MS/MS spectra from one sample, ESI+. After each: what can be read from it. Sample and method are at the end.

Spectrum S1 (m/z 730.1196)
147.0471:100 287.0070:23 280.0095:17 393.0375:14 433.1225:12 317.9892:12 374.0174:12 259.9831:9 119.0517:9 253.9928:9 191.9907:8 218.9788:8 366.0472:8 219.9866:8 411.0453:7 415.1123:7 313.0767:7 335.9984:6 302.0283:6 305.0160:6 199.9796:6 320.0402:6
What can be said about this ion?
Not annotated. Observed at 3.8 min.

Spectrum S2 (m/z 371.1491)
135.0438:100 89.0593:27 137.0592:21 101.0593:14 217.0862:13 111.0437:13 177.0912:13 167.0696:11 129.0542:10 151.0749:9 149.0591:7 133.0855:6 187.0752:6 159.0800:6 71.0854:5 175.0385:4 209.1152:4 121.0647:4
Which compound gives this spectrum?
Ion formula C21H23O6+; adduct and structure open. Observed at 3.9 min.
Peaks: 71.0854 C5H11+; 101.0593 C5H9O2+; 111.0437 C6H7O2+; 121.0647 C8H9O+; 129.0542 C6H9O3+; 135.0438 C8H7O2+; 137.0592 C8H9O2+; 149.0591 C9H9O2+; 151.0749 C9H11O2+; 159.0800 C11H11O+; 167.0696 C9H11O3+; 175.0385 C10H7O3+; 177.0912 C11H13O2+; 187.0752 C12H11O2+; 217.0862 C13H13O3+

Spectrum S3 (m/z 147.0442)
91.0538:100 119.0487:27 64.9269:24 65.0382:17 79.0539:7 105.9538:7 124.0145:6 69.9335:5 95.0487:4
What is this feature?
Ion formula C9H7O2+; adduct and structure open. Observed at 4.1 min.
Peaks: 65.0382 C5H5+ (C4H2O2 lost); 91.0538 C7H7+ (C2O2 lost); 119.0487 C8H7O+ (CO lost)

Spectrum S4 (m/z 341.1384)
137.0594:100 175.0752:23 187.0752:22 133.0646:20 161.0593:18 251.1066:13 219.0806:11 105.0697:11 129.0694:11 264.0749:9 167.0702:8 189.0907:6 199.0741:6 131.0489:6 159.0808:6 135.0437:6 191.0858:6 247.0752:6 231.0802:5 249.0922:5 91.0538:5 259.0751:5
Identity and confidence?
Ion formula C20H21O5+; adduct and structure open. Observed at 4.1 min.
Peaks: 91.0538 C7H7+; 105.0697 C8H9+; 129.0694 C10H9+; 131.0489 C9H7O+; 133.0646 C9H9O+; 135.0437 C8H7O2+; 137.0594 C8H9O2+; 159.0808 C11H11O+; 161.0593 C10H9O2+; 167.0702 C9H11O3+; 175.0752 C11H11O2+; 187.0752 C12H11O2+; 189.0907 C12H13O2+; 191.0858 C15H11+; 199.0741 C13H11O2+; 219.0806 C16H11O+; 231.0802 C17H11O+; 247.0752 C17H11O2+ (C3H10O3 lost); 251.1066 C17H15O2+ (C3H6O3 lost); 259.0751 C18H11O2+ (C2H10O3 lost)

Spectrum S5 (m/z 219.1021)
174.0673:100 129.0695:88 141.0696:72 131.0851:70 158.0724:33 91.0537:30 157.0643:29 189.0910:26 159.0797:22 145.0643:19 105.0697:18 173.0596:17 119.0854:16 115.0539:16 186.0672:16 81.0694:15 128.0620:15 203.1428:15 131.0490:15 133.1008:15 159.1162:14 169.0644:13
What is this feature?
Ion formula C13H15O3+; adduct and structure open. Observed at 4.1 min.
Peaks: 81.0694 C6H9+; 91.0537 C7H7+; 105.0697 C8H9+; 115.0539 C9H7+; 119.0854 C9H11+; 128.0620 C10H8+•; 129.0695 C10H9+ (C3H6O3 lost); 131.0490 C9H7O+ (C4H8O2 lost); 131.0851 C10H11+ (C3H4O3 lost); 133.1008 C10H13+ (C3H2O3 lost); 141.0696 C11H9+ (C2H6O3 lost); 145.0643 C10H9O+ (C3H6O2 lost); 157.0643 C11H9O+ (C2H6O2 lost); 158.0724 C11H10O+•; 159.0797 C11H11O+ (C2H4O2 lost); 169.0644 C12H9O+ (CH6O2 lost); 173.0596 C11H9O2+ (C2H6O lost); 174.0673 C11H10O2+•; 186.0672 C12H10O2+•; 189.0910 C12H13O2+ (CH2O lost)

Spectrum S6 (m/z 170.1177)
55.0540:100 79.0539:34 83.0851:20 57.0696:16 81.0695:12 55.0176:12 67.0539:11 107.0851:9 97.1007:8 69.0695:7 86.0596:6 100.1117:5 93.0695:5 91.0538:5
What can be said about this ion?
Ion formula C9H16NO2+; adduct and structure open. Observed at 4.2 min.
Peaks: 55.0176 C3H3O+; 55.0540 C4H7+; 57.0696 C4H9+; 67.0539 C5H7+; 69.0695 C5H9+; 79.0539 C6H7+ (C3H9NO2 lost); 81.0695 C6H9+ (C3H7NO2 lost); 83.0851 C6H11+ (C3H5NO2 lost); 86.0596 C4H8NO+ (C5H8O lost); 91.0538 C7H7+ (C2H9NO2 lost); 93.0695 C7H9+ (C2H7NO2 lost); 97.1007 C7H13+ (C2H3NO2 lost); 100.1117 C6H14N+ (C3H2O2 lost); 107.0851 C8H11+ (CH5NO2 lost)

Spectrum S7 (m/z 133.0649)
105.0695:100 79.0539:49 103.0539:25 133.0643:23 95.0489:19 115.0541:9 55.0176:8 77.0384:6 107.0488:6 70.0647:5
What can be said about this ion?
Ion formula C9H9O+; adduct and structure open. Observed at 4.3 min.
Peaks: 55.0176 C3H3O+ (C6H6 lost); 77.0384 C6H5+ (C3H4O lost); 79.0539 C6H7+ (C3H2O lost); 95.0489 C6H7O+ (C3H2 lost); 103.0539 C8H7+ (CH2O lost); 105.0695 C8H9+ (CO lost); 107.0488 C7H7O+ (C2H2 lost); 115.0541 C9H7+ (H2O lost); 133.0643 C9H9O+ (precursor)

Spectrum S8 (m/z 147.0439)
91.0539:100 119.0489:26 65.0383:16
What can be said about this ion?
Ion formula C9H7O2+; adduct and structure open. Possibly formed in the source. Observed at 4.3 min.
Peaks: 65.0383 C5H5+ (C4H2O2 lost); 91.0539 C7H7+ (C2O2 lost); 119.0489 C8H7O+ (CO lost)

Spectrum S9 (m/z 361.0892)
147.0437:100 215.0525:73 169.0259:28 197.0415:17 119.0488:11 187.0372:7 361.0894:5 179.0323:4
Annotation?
Level 3: C16H18O8 | [M+Na]+ | 1,3,4-trihydroxy-5-[(E)-3-(4-hydroxyphenyl)prop-2-enoyl]oxycyclohexane-1-carboxylic acid or isomer | OC1CC(O)(C(=O)O)CC(OC(=O)C=Cc2ccc(O)cc2)C1O. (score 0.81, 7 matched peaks). Observed at 4.3 min.
Peaks: 119.0488 C8H7O+; 147.0437 C9H7O2+; 169.0259 C9H6NaO2+; 197.0415 C7H10NaO5+; 215.0525 C7H12NaO6+; 361.0894 C16H18NaO8+ (precursor)

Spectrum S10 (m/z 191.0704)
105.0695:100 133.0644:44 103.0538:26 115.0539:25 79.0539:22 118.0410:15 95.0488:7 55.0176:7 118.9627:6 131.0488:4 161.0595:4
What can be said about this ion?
Ion formula C11H11O3+; adduct and structure open. Observed at 4.3 min.
Peaks: 55.0176 C3H3O+; 79.0539 C6H7+; 95.0488 C6H7O+ (C5H4O2 lost); 103.0538 C8H7+ (C3H4O3 lost); 105.0695 C8H9+ (C3H2O3 lost); 115.0539 C9H7+ (C2H4O3 lost); 118.0410 C8H6O+•; 131.0488 C9H7O+ (C2H4O2 lost); 133.0644 C9H9O+ (C2H2O2 lost); 161.0595 C10H9O2+ (CH2O lost)

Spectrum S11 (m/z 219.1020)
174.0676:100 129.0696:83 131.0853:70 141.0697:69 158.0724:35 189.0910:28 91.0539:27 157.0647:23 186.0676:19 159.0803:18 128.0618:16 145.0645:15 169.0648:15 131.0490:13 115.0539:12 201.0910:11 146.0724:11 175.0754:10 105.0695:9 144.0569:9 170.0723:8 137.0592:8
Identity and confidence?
Ion formula C13H15O3+; adduct and structure open. Observed at 4.4 min.
Peaks: 91.0539 C7H7+; 105.0695 C8H9+; 115.0539 C9H7+; 128.0618 C10H8+•; 129.0696 C10H9+ (C3H6O3 lost); 131.0490 C9H7O+ (C4H8O2 lost); 131.0853 C10H11+ (C3H4O3 lost); 137.0592 C8H9O2+ (C5H6O lost); 141.0697 C11H9+ (C2H6O3 lost); 145.0645 C10H9O+ (C3H6O2 lost); 146.0724 C10H10O+•; 157.0647 C11H9O+ (C2H6O2 lost); 158.0724 C11H10O+•; 159.0803 C11H11O+ (C2H4O2 lost); 169.0648 C12H9O+ (CH6O2 lost); 174.0676 C11H10O2+•; 175.0754 C11H11O2+ (C2H4O lost); 186.0676 C12H10O2+•; 189.0910 C12H13O2+ (CH2O lost); 201.0910 C13H13O2+ (H2O lost)

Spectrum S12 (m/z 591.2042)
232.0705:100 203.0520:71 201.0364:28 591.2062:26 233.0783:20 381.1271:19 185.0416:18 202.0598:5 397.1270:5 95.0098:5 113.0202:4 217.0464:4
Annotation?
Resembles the [M+Na]+ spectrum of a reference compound (COc1ccc(C(OC2OC(CO)C(O)C(O)C2O)C(CO)Oc2ccc(C=CCO)cc2OC)cc1O, m/z 561.1942); the precursor differs by +CH2O. That gives C27H36O13 ([M+Na]+). The link is tentative. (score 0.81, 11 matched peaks). Observed at 4.5 min.
Peaks: 113.0202 C3H6NaO3+; 185.0416 C6H10NaO5+; 201.0364 C6H10NaO6+; 203.0520 C6H12NaO6+; 232.0705 C11H13NaO4+•; 591.2062 C27H36NaO13+ (precursor)

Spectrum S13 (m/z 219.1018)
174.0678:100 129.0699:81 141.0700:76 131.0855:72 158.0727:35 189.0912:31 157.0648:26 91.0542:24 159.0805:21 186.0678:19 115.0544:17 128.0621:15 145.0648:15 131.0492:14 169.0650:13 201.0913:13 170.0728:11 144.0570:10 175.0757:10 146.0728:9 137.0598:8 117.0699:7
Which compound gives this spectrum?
Ion formula C13H15O3+; adduct and structure open. Observed at 4.5 min.
Peaks: 91.0542 C7H7+; 115.0544 C9H7+; 117.0699 C9H9+; 128.0621 C10H8+•; 129.0699 C10H9+ (C3H6O3 lost); 131.0492 C9H7O+ (C4H8O2 lost); 131.0855 C10H11+ (C3H4O3 lost); 137.0598 C8H9O2+ (C5H6O lost); 141.0700 C11H9+ (C2H6O3 lost); 144.0570 C10H8O+•; 145.0648 C10H9O+ (C3H6O2 lost); 157.0648 C11H9O+ (C2H6O2 lost); 158.0727 C11H10O+•; 159.0805 C11H11O+ (C2H4O2 lost); 169.0650 C12H9O+ (CH6O2 lost); 170.0728 C12H10O+•; 174.0678 C11H10O2+•; 175.0757 C11H11O2+ (C2H4O lost); 186.0678 C12H10O2+•; 189.0912 C12H13O2+ (CH2O lost); 201.0913 C13H13O2+ (H2O lost)

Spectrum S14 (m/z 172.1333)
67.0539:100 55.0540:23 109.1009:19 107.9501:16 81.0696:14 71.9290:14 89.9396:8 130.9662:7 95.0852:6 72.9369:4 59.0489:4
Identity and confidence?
Ion formula C9H18NO2+; adduct and structure open. Observed at 4.5 min.
Peaks: 55.0540 C4H7+; 59.0489 C3H7O+; 67.0539 C5H7+; 81.0696 C6H9+ (C3H9NO2 lost); 95.0852 C7H11+ (C2H7NO2 lost); 109.1009 C8H13+ (CH5NO2 lost)

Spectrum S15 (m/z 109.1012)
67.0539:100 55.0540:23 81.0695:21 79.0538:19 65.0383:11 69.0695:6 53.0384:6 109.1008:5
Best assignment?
Ion formula C8H13+; adduct and structure open. Observed at 4.6 min.
Peaks: 53.0384 C4H5+ (C4H8 lost); 55.0540 C4H7+ (C4H6 lost); 65.0383 C5H5+ (C3H8 lost); 67.0539 C5H7+ (C3H6 lost); 69.0695 C5H9+ (C3H4 lost); 79.0538 C6H7+ (C2H6 lost); 81.0695 C6H9+ (C2H4 lost); 109.1008 C8H13+ (precursor)

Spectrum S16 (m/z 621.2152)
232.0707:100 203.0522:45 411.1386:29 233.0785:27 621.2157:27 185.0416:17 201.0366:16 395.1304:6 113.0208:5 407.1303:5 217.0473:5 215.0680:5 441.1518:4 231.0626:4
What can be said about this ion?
Ion C28H38NaO14+, likely [M+Na]+ of C28H38O14; structure open. Observed at 4.6 min.
Candidates for C28H38O14 [M+Na]+, with the chance of each: COc1cc(C(OC2OC(CO)C(O)C(O)C2O)C(CO)Oc2c(OC)cc(C=CCO)cc2OC)cc(OC)c1O: 0.49; COc1cc(C(O)C(COC2OC(CO)C(O)C(O)C2O)Oc2c(OC)cc(CC=CO)cc2OC)cc(OC)c1O: 0.10; COc1cc(C(O)C(COC2C(O)OC(CO)C(O)C2O)Oc2c(OC)cc(C=CCO)cc2OC)cc(OC)c1O: 0.04; something else: 0.37
Peaks: 113.0208 C3H6NaO3+; 185.0416 C6H10NaO5+; 201.0366 C6H10NaO6+; 203.0522 C6H12NaO6+; 215.0680 C11H12NaO3+; 217.0473 C10H10NaO4+; 231.0626 C11H12NaO4+; 232.0707 C11H13NaO4+•; 233.0785 C11H14NaO4+; 395.1304 C17H24NaO9+; 407.1303 C18H24NaO9+; 441.1518 C22H26NaO8+; 621.2157 C28H38NaO14+ (precursor)

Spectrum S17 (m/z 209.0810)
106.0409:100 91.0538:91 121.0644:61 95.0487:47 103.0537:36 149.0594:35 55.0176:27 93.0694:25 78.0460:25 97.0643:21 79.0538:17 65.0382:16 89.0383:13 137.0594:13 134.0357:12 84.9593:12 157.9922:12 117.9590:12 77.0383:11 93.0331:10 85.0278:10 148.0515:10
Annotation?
Ion formula C11H13O4+; adduct and structure open. Observed at 4.6 min.
Peaks: 55.0176 C3H3O+; 65.0382 C5H5+; 77.0383 C6H5+; 78.0460 C6H6+•; 79.0538 C6H7+; 85.0278 C4H5O2+; 89.0383 C7H5+; 91.0538 C7H7+; 93.0331 C6H5O+; 93.0694 C7H9+; 95.0487 C6H7O+; 97.0643 C6H9O+; 103.0537 C8H7+; 106.0409 C7H6O+•; 121.0644 C8H9O+ (C3H4O3 lost); 134.0357 C8H6O2+•; 137.0594 C8H9O2+ (C3H4O2 lost); 148.0515 C9H8O2+•; 149.0594 C9H9O2+ (C2H4O2 lost)

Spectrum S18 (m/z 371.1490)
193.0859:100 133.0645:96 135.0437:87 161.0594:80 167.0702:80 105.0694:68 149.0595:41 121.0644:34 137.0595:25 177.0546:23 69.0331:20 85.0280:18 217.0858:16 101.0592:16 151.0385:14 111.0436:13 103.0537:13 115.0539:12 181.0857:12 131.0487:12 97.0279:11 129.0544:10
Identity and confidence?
Ion formula C21H23O6+; adduct and structure open. Observed at 4.7 min.
Peaks: 69.0331 C4H5O+; 85.0280 C4H5O2+; 97.0279 C5H5O2+; 101.0592 C5H9O2+; 103.0537 C8H7+; 105.0694 C8H9+; 111.0436 C6H7O2+; 115.0539 C9H7+; 121.0644 C8H9O+; 129.0544 C6H9O3+; 131.0487 C9H7O+; 133.0645 C9H9O+; 135.0437 C8H7O2+; 137.0595 C8H9O2+; 149.0595 C9H9O2+; 151.0385 C8H7O3+; 161.0594 C10H9O2+; 167.0702 C9H11O3+; 177.0546 C10H9O3+; 181.0857 C10H13O3+; 193.0859 C11H13O3+; 217.0858 C13H13O3+

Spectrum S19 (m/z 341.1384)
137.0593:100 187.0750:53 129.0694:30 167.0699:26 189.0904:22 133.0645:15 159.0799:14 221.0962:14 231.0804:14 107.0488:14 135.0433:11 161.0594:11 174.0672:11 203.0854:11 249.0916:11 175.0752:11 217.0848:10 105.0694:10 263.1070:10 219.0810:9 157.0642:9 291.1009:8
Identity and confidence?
Ion formula C20H21O5+; adduct and structure open. Observed at 4.8 min.
Peaks: 105.0694 C8H9+; 107.0488 C7H7O+; 129.0694 C10H9+; 133.0645 C9H9O+; 135.0433 C8H7O2+; 137.0593 C8H9O2+; 157.0642 C11H9O+; 159.0799 C11H11O+; 161.0594 C10H9O2+; 167.0699 C9H11O3+; 174.0672 C11H10O2+•; 175.0752 C11H11O2+; 187.0750 C12H11O2+; 189.0904 C12H13O2+; 203.0854 C16H11+; 217.0848 C13H13O3+; 221.0962 C16H13O+; 231.0804 C17H11O+; 263.1070 C18H15O2+ (C2H6O3 lost); 291.1009 C19H15O3+ (CH6O2 lost)

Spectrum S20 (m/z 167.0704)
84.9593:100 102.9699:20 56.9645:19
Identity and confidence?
Not annotated. Observed at 4.8 min.

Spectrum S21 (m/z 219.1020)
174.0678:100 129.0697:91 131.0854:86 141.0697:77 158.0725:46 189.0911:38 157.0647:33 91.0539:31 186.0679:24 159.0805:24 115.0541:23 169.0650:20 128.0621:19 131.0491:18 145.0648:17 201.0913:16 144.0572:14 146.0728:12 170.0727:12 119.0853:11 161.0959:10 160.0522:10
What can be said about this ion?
Ion formula C13H15O3+; adduct and structure open. Observed at 4.9 min.
Peaks: 91.0539 C7H7+; 115.0541 C9H7+; 119.0853 C9H11+; 128.0621 C10H8+•; 129.0697 C10H9+ (C3H6O3 lost); 131.0491 C9H7O+ (C4H8O2 lost); 131.0854 C10H11+ (C3H4O3 lost); 141.0697 C11H9+ (C2H6O3 lost); 144.0572 C10H8O+•; 145.0648 C10H9O+ (C3H6O2 lost); 146.0728 C10H10O+•; 157.0647 C11H9O+ (C2H6O2 lost); 158.0725 C11H10O+•; 159.0805 C11H11O+ (C2H4O2 lost); 161.0959 C11H13O+ (C2H2O2 lost); 169.0650 C12H9O+ (CH6O2 lost); 170.0727 C12H10O+•; 174.0678 C11H10O2+•; 186.0679 C12H10O2+•; 189.0911 C12H13O2+ (CH2O lost); 201.0913 C13H13O2+ (H2O lost)

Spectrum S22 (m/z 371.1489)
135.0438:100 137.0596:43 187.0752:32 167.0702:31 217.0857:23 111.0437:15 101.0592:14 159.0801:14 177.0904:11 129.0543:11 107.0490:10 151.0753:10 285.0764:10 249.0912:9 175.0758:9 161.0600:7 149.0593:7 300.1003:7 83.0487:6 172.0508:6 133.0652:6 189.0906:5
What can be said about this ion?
Ion formula C21H23O6+; adduct and structure open. Observed at 4.9 min.
Candidates for C21H22O6 [M+H]+, with the chance of each: Kusunokinin, COc1ccc(CC2COC(=O)C2Cc2ccc3c(c2)OCO3)cc1OC: 0.27; Planinin, COc1ccc(C2OCC3C(c4ccc5c(c4)OCO5)OCC23)cc1OC: 0.15; something else: 0.58
Peaks: 83.0487 C5H7O+; 101.0592 C5H9O2+; 107.0490 C7H7O+; 111.0437 C6H7O2+; 129.0543 C6H9O3+; 133.0652 C9H9O+; 135.0438 C8H7O2+; 137.0596 C8H9O2+; 149.0593 C9H9O2+; 151.0753 C9H11O2+; 159.0801 C11H11O+; 161.0600 C10H9O2+; 167.0702 C9H11O3+; 175.0758 C11H11O2+; 177.0904 C11H13O2+; 187.0752 C12H11O2+; 189.0906 C12H13O2+; 217.0857 C13H13O3+; 249.0912 C17H13O2+

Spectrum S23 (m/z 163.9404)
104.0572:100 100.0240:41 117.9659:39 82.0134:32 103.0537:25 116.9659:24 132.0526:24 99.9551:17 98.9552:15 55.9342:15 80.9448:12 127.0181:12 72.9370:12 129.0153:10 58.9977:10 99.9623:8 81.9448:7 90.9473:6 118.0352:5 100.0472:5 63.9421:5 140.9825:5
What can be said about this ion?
Unknown. Observed at 4.9 min.

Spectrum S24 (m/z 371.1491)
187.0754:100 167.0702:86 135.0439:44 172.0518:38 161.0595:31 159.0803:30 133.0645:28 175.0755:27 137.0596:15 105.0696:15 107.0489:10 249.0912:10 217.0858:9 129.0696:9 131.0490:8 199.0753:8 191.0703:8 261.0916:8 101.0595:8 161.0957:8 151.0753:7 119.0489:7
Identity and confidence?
Best ion formula, uncertain: C21H23O6+. Observed at 5.0 min.
Peaks: 101.0595 C5H9O2+; 105.0696 C8H9+; 107.0489 C7H7O+; 119.0489 C8H7O+; 129.0696 C10H9+; 131.0490 C9H7O+; 133.0645 C9H9O+; 135.0439 C8H7O2+; 137.0596 C8H9O2+; 151.0753 C9H11O2+; 159.0803 C11H11O+; 161.0595 C10H9O2+; 161.0957 C11H13O+; 167.0702 C9H11O3+; 172.0518 C11H8O2+•; 175.0755 C11H11O2+; 187.0754 C12H11O2+; 191.0703 C11H11O3+; 199.0753 C13H11O2+; 217.0858 C13H13O3+; 249.0912 C17H13O2+

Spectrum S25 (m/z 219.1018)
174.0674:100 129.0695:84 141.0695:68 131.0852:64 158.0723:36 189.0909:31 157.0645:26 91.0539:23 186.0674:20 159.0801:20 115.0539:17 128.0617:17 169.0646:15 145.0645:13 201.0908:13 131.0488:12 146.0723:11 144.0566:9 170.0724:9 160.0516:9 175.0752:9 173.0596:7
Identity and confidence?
Ion formula C13H15O3+; adduct and structure open. Observed at 5.0 min.
Peaks: 91.0539 C7H7+; 115.0539 C9H7+; 128.0617 C10H8+•; 129.0695 C10H9+ (C3H6O3 lost); 131.0488 C9H7O+ (C4H8O2 lost); 131.0852 C10H11+ (C3H4O3 lost); 141.0695 C11H9+ (C2H6O3 lost); 145.0645 C10H9O+ (C3H6O2 lost); 146.0723 C10H10O+•; 157.0645 C11H9O+ (C2H6O2 lost); 158.0723 C11H10O+•; 159.0801 C11H11O+ (C2H4O2 lost); 169.0646 C12H9O+ (CH6O2 lost); 173.0596 C11H9O2+ (C2H6O lost); 174.0674 C11H10O2+•; 175.0752 C11H11O2+ (C2H4O lost); 186.0674 C12H10O2+•; 189.0909 C12H13O2+ (CH2O lost); 201.0908 C13H13O2+ (H2O lost)

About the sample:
Species: Piper nigrum
Study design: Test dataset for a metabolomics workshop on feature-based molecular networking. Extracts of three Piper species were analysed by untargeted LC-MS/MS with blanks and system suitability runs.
Sample metadata: method: Orbitrap ID-X, LC-MS/MS
Dataset: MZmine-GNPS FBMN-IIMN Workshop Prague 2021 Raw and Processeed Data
